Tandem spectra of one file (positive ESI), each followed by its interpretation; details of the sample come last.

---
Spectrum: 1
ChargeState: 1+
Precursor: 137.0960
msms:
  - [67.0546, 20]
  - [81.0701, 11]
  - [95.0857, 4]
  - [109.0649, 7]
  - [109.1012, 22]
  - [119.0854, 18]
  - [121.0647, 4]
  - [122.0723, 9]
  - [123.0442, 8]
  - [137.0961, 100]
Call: Ion formula C9H13O+; adduct and structure open. Confidence 1.00. RT 233 s.
Annotated peaks: 67.0546 C5H7+ loss of C4H6O; 81.0701 C6H9+ loss of C3H4O; 95.0857 C7H11+ loss of C2H2O; 109.0649 C7H9O+ loss of C2H4; 109.1012 C8H13+ loss of CO; 119.0854 C9H11+ loss of H2O; 121.0647 C8H9O+ loss of CH4; 122.0723 C8H10O+•; 137.0961 C9H13O+ precursor

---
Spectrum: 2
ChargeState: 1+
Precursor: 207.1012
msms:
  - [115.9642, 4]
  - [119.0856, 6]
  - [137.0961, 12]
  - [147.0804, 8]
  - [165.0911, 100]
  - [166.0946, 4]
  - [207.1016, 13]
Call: Ion formula C12H15O3+; adduct and structure open. Confidence 1.00. RT 233 s.
Annotated peaks: 119.0856 C9H11+ loss of C3H4O3; 137.0961 C9H13O+ loss of C3H2O2; 147.0804 C10H11O+ loss of C2H4O2; 165.0911 C10H13O2+ loss of C2H2O; 207.1016 C12H15O3+ precursor

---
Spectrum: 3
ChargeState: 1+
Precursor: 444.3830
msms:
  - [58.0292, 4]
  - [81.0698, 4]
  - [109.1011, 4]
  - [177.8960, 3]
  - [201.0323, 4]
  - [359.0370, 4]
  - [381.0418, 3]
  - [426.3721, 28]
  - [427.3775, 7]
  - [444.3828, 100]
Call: Ion formula C29H50NO2+; adduct and structure open. Confidence 0.99. RT 235 s.
Annotated peaks: 58.0292 C2H4NO+; 81.0698 C6H9+; 109.1011 C8H13+; 426.3721 C29H48NO+ loss of H2O; 444.3828 C29H50NO2+ precursor

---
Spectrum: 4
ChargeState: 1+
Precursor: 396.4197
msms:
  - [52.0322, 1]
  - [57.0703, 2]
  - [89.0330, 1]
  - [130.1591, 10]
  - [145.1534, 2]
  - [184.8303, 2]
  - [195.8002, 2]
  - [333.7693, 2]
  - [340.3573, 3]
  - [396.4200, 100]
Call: Ion formula C26H54NO+; adduct and structure open. Confidence 0.97. RT 235 s.
Annotated peaks: 57.0703 C4H9+; 130.1591 C8H20N+; 340.3573 C22H46NO+ loss of C4H8; 396.4200 C26H54NO+ precursor
Ranked candidates for C26H53NO [M+H]+: N,N-dibutyloctadecanamide, CCCCCCCCCCCCCCCCCC(=O)N(CCCC)CCCC: 0.46; N,N-bis(2-methylpropyl)octadecanamide, CCCCCCCCCCCCCCCCCC(=O)N(CC(C)C)CC(C)C: 0.08; N-(2-ethylhexyl)-7-methyl-2-(3-methylhexyl)decanamide, CCCCC(CC)CNC(=O)C(CCCCC(C)CCC)CCC(C)CCC: 0.06; 16-methyl-N-octylheptadecanamide, CCCCCCCCNC(=O)CCCCCCCCCCCCCCC(C)C: 0.04; none of these: 0.36

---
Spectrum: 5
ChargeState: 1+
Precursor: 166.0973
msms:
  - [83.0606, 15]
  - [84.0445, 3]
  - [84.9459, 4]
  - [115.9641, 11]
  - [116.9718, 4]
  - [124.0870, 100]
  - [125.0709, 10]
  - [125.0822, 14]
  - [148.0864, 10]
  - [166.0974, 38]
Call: C8H12N3O+; most likely C8H11N3O as [M+H]+. No structure assigned. Confidence 0.88. RT 242 s.
Annotated peaks: 83.0606 C4H7N2+ loss of C4H5NO; 124.0870 C6H10N3+ loss of C2H2O; 125.0709 C6H9N2O+ loss of C2H3N; 148.0864 C8H10N3+ loss of H2O; 166.0974 C8H12N3O+ precursor
Ranked candidates for C8H11N3O [M+H]+: N-(2,5-dimethylpyrimidin-4-yl)acetamide, CC(=O)Nc1nc(C)ncc1C (in silico): 0.09; CC(=O)Nc1cnc(C)nc1C (in silico): 0.04; CC(=O)Nc1nc(C)cnc1C (in silico): 0.04; none of these: 0.83

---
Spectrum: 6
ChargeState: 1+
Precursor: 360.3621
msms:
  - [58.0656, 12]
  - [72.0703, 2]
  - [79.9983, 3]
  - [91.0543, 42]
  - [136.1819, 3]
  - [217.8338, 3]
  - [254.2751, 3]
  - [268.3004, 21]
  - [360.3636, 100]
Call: Cetalkonium, CCCCCCCCCCCCCCCC[N+](C)(C)Cc1ccccc1 or a close isomer (C25H46N, [M]+). Confidence 0.96. RT 245 s.
Annotated peaks: 58.0656 C3H8N+; 91.0543 C7H7+; 268.3004 C18H38N+ loss of C7H8; 360.3636 C25H46N+ precursor
Ranked candidates for C25H46N [M]+: Cetalkonium, CCCCCCCCCCCCCCCC[N+](C)(C)Cc1ccccc1: 0.48; none of these: 0.52

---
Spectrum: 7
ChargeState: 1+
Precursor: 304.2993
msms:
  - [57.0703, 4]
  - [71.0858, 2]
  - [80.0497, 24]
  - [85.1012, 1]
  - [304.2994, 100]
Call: Cetylpyridinium, CCCCCCCCCCCCCCCC[n+]1ccccc1 or a close isomer (C21H38N, [M]+). Confidence 0.96. RT 247 s.
Annotated peaks: 57.0703 C4H9+; 71.0858 C5H11+; 80.0497 C5H6N+; 304.2994 C21H38N+ precursor
Ranked candidates for C21H38N [M]+: Cetylpyridinium, CCCCCCCCCCCCCCCC[n+]1ccccc1: 0.49; none of these: 0.51

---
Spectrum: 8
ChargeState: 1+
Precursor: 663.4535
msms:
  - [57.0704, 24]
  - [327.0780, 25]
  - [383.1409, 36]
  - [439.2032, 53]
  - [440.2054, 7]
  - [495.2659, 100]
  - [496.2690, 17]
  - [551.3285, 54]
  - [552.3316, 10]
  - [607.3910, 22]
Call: [M+H]+ of Tris(2,4-di-tert-butylphenyl)phosphate (C42H63O4P); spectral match. CC(C)(C)c1ccc(OP(=O)(Oc2ccc(C(C)(C)C)cc2C(C)(C)C)Oc2ccc(C(C)(C)C)cc2C(C)(C)C)c(C(C)(C)C)c1. RT 248 s.
Annotated peaks: 327.0780 C18H16O4P+; 383.1409 C22H24O4P+; 439.2032 C26H32O4P+; 495.2659 C30H40O4P+ loss of C12H24; 551.3285 C34H48O4P+ loss of C8H16; 607.3910 C38H56O4P+ loss of C4H8

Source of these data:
Acquired on: Q Exactive
This injection: run type: blank
Project: ABX 3D Mouse Plates 22-28
